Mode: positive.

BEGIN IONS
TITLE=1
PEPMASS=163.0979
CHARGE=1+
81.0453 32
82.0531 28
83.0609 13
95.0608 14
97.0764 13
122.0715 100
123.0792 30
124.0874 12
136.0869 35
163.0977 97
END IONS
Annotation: The ion is C8H11N4+. Confidence 1.00. Retention time: 6.8 min.
Peak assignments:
81.0453 = C4H5N2+ (loss of C4H6N2)
83.0609 = C4H7N2+ (loss of C4H4N2)
95.0608 = C5H7N2+ (loss of C3H4N2)
97.0764 = C5H9N2+ (loss of C3H2N2)
122.0715 = C6H8N3+ (loss of C2H3N)
124.0874 = C6H10N3+ (loss of C2HN)
136.0869 = C7H10N3+ (loss of HCN)
163.0977 = precursor

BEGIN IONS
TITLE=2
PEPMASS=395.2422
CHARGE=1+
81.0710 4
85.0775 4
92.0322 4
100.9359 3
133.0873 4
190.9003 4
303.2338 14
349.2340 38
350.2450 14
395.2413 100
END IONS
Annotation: Not annotated. Retention time: 6.8 min.

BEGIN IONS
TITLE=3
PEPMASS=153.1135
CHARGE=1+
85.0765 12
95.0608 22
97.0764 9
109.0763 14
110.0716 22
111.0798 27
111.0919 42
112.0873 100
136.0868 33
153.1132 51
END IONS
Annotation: The ion is C7H13N4+. Confidence 1.00. Retention time: 6.9 min.
Peak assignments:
85.0765 = C4H9N2+ (loss of C3H4N2)
95.0608 = C5H7N2+ (loss of C2H6N2)
97.0764 = C5H9N2+ (loss of C2H4N2)
109.0763 = C6H9N2+ (loss of CH4N2)
110.0716 = C5H8N3+ (loss of C2H5N)
111.0919 = C6H11N2+ (loss of CH2N2)
112.0873 = C5H10N3+ (loss of C2H3N)
136.0868 = C7H10N3+ (loss of NH3)
153.1132 = precursor

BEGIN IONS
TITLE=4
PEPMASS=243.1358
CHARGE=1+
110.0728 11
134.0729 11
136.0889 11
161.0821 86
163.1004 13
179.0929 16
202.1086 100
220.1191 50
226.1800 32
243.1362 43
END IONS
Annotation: The ion is C12H15N6+. This ion alone may not settle the call. Confidence 0.94. Retention time: 6.9 min.
Peak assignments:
161.0821 = C8H9N4+ (loss of C4H6N2)
202.1086 = C10H12N5+ (loss of C2H3N)
243.1362 = precursor

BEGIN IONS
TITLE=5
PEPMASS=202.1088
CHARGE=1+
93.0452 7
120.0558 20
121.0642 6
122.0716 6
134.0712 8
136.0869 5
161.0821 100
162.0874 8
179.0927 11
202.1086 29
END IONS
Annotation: The ion is C10H12N5+. Confidence 0.99. Retention time: 6.9 min.
Peak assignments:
93.0452 = C5H5N2+
120.0558 = C6H6N3+ (loss of C4H6N2)
122.0716 = C6H8N3+ (loss of C4H4N2)
134.0712 = C7H8N3+ (loss of C3H4N2)
136.0869 = C7H10N3+ (loss of C3H2N2)
161.0821 = C8H9N4+ (loss of C2H3N)
202.1086 = precursor

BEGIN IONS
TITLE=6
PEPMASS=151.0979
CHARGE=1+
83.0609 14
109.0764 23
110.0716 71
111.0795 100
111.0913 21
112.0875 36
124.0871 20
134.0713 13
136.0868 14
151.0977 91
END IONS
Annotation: The ion is C7H11N4+. Possibly formed in the source. Confidence 0.99. Retention time: 6.9 min.
Peak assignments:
83.0609 = C4H7N2+ (loss of C3H4N2)
109.0764 = C6H9N2+ (loss of CH2N2)
110.0716 = C5H8N3+ (loss of C2H3N)
111.0913 = C6H11N2+ (loss of CN2)
112.0875 = C5H10N3+ (loss of C2HN)
124.0871 = C6H10N3+ (loss of HCN)
134.0713 = C7H8N3+ (loss of NH3)
151.0977 = precursor

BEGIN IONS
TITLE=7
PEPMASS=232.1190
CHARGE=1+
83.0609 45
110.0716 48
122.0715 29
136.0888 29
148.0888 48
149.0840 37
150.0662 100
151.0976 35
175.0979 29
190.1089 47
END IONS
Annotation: Ion formula probably C11H14N5O+. This ion alone may not settle the call. Confidence 0.88. Retention time: 6.9 min.
Peak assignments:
83.0609 = C4H7N2+
110.0716 = C5H8N3+
122.0715 = C6H8N3+
149.0840 = C9H11NO+•
150.0662 = C7H8N3O+ (loss of C4H6N2)
151.0976 = C7H11N4+ (loss of C4H3NO)
175.0979 = C9H11N4+ (loss of C2H3NO)
190.1089 = C9H12N5+ (loss of C2H2O)

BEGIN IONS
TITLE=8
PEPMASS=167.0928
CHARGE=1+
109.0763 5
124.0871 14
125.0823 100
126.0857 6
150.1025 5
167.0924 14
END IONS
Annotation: C7H11N4O+; most likely C7H10N4O as [M+H]+. No structure assigned. Likely class: Organonitrogen compounds. Confidence 0.95. Retention time: 6.9 min.
Ranked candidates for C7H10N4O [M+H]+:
6% CC(=O)Nc1nc(C)nc(C)n1 (in silico)
5% CC(=O)Nc1nnc(C)c(C)n1 (in silico)
4% N-[6-(methylamino)pyrimidin-4-yl]acetamide, CNc1cc(NC(C)=O)ncn1
85% other
Peak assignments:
109.0763 = C6H9N2+ (loss of CH2N2O)
124.0871 = C6H10N3+ (loss of HNCO)
125.0823 = C5H9N4+ (loss of C2H2O)
167.0924 = precursor

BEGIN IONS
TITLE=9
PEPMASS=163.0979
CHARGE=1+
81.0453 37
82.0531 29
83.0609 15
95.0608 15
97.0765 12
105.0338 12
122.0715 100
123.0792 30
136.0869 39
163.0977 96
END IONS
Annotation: The ion is C8H11N4+. Confidence 1.00. Retention time: 6.9 min.
Peak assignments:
81.0453 = C4H5N2+ (loss of C4H6N2)
83.0609 = C4H7N2+ (loss of C4H4N2)
95.0608 = C5H7N2+ (loss of C3H4N2)
97.0765 = C5H9N2+ (loss of C3H2N2)
122.0715 = C6H8N3+ (loss of C2H3N)
136.0869 = C7H10N3+ (loss of HCN)
163.0977 = precursor

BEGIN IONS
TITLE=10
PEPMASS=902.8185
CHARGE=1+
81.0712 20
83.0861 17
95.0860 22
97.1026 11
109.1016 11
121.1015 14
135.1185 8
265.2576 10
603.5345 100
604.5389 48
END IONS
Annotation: [M+NH4]+ of TG 54:3, C57H104O6 (rule-based lipid annotation). Retention time: 6.9 min.
Peak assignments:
83.0861 = C6H11+
95.0860 = C7H11+
109.1016 = C8H13+
603.5345 = C39H71O4+

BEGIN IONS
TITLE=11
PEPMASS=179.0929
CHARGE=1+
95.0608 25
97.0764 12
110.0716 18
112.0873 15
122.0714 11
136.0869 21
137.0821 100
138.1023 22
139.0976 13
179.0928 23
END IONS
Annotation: The ion is C8H11N4O+. Confidence 0.96. Retention time: 6.9 min.
Peak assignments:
95.0608 = C5H7N2+ (loss of C3H4N2O)
97.0764 = C5H9N2+ (loss of C3H2N2O)
110.0716 = C5H8N3+ (loss of C3H3NO)
112.0873 = C5H10N3+ (loss of C3HNO)
122.0714 = C6H8N3+ (loss of C2H3NO)
136.0869 = C7H10N3+ (loss of HNCO)
137.0821 = C6H9N4+ (loss of C2H2O)
179.0928 = precursor

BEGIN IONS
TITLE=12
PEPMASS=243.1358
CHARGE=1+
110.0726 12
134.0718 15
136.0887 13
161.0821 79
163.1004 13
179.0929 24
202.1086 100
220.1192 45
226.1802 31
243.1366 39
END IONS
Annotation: The ion is C12H15N6+. This ion alone may not settle the call. Confidence 0.96. Retention time: 7.0 min.
Peak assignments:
134.0718 = C7H8N3+
161.0821 = C8H9N4+ (loss of C4H6N2)
202.1086 = C10H12N5+ (loss of C2H3N)
243.1366 = precursor

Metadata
Organism listed for the study: Bike
Acquired on: Q Exactive
Preparation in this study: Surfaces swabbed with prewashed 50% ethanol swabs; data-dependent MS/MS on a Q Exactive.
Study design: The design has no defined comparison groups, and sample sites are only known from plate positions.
Setting: bike and helmet surfaces
Material: swab of bike, helmet or lock surface
Extract: 50% ethanol swab
Title: Wide MS Course Human Habitat Group 1
